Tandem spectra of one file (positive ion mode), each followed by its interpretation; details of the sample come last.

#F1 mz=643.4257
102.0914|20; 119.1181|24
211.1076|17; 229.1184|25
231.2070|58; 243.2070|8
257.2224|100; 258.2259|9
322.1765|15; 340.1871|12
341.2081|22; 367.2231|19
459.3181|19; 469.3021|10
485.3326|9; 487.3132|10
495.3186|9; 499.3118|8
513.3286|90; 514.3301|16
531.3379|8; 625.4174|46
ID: Ion C32H59N4O9+, likely [M+H]+ of C32H58N4O9; structure open. Class: Fatty Acyls. (p = 0.97). It comes off at 423 s.
Annotated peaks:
625.4174 C32H57N4O8+ (loss of H2O)
531.3379 C25H47N4O8+ (loss of C7H12O)
513.3286 C25H45N4O7+ (loss of C7H14O2)
499.3118 C24H43N4O7+ (loss of C8H16O2)
495.3186 C25H43N4O6+ (loss of C7H16O3)
487.3132 C23H43N4O7+ (loss of C9H16O2)
485.3326 C24H45N4O6+ (loss of C8H14O3)
469.3021 C23H41N4O6+ (loss of C9H18O3)
459.3181 C22H43N4O6+ (loss of C10H16O3)
367.2231 C19H31N2O5+
341.2081 C17H29N2O5+
340.1871 C16H26N3O5+
322.1765 C16H24N3O4+
257.2224 C14H29N2O2+
243.2070 C13H27N2O2+
231.2070 C12H27N2O2+
229.1184 C10H17N2O4+
211.1076 C10H15N2O3+
119.1181 C5H15N2O+
102.0914 C5H12NO+

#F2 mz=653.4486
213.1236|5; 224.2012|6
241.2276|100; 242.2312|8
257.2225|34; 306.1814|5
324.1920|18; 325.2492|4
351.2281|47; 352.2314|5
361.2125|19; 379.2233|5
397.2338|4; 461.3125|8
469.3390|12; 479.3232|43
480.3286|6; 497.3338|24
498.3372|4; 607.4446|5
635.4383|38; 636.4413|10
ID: Ion formula probably C34H61N4O8+. Class: Fatty Acyls. (p = 0.88). It comes off at 424 s.
Annotated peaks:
635.4383 C34H59N4O7+ (loss of H2O)
607.4446 C33H59N4O6+ (loss of CH2O2)
497.3338 C25H45N4O6+ (loss of C9H16O2)
479.3232 C25H43N4O5+ (loss of C9H18O3)
469.3390 C24H45N4O5+ (loss of C10H16O3)
397.2338 C20H33N2O6+
379.2233 C20H31N2O5+
361.2125 C20H29N2O4+
351.2281 C19H31N2O4+
324.1920 C16H26N3O4+
306.1814 C16H24N3O3+
257.2225 C14H29N2O2+
241.2276 C14H29N2O+
224.2012 C14H26NO+
213.1236 C10H17N2O3+

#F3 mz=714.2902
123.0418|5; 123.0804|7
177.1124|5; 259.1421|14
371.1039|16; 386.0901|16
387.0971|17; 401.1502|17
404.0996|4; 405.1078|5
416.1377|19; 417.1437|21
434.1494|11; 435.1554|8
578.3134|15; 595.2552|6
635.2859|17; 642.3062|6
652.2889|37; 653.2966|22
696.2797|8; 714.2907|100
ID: C33H41FN7O10+ fits the precursor and fragments; [M+H]+ of C33H40FN7O10. Structure not assigned. It comes off at 425 s.
Annotated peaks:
714.2907 precursor
696.2797 C33H39FN7O9+ (loss of H2O)
653.2966 C32H40FN7O7+•
652.2889 C32H39FN7O7+ (loss of CH2O3)
642.3062 C31H41FN7O7+ (loss of C2O3)
595.2552 C31H36FN4O7+ (loss of C2H5N3O3)
578.3134 C32H41FN5O4+ (loss of CN2O6)
417.1437 C24H21N2O5+
387.0971 C22H15N2O5+
386.0901 C17H13FN5O5+
259.1421 C7H20FN4O5+
177.1124 C8H17O4+
123.0804 C8H11O+

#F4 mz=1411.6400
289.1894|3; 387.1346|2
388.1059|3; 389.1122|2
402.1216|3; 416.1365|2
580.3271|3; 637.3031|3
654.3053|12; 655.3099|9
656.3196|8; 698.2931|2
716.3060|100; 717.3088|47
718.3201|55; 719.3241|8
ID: Unassigned. It comes off at 437 s.

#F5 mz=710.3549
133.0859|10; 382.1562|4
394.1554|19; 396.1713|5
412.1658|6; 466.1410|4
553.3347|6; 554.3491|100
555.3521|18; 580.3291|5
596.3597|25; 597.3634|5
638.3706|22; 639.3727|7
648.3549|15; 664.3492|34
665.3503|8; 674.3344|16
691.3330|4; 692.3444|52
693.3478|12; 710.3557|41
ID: C41H49FN5O3S+ fits the precursor and fragments; [M+H]+ of C41H48FN5O3S. Structure not assigned. It comes off at 443 s.
Annotated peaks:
710.3557 precursor
692.3444 C41H47FN5O2S+ (loss of H2O)
674.3344 C41H45FN5OS+ (loss of 2 H2O)
664.3492 C40H47FN5OS+ (loss of CH2O2)
648.3549 C40H47FN5S+ (loss of CH2O3)
638.3706 C39H49FN5S+ (loss of C2O3)
596.3597 C36H46N5O3+ (loss of C5H3FS)
580.3291 C35H42N5O3+ (loss of C6H7FS)
412.1658 C25H22N3O3+

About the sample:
Organism: Pedobacter sp. CF074
Instrument: Q Exactive
Preparation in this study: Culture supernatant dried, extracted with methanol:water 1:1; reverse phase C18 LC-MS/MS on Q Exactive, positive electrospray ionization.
Extract: methanol-water (1:1)
Medium: R2A
Strain: Pedobacter sp. CF074
Method: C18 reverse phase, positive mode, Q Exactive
Material: culture supernatant
Study: Populus trees 153 microbial isolates
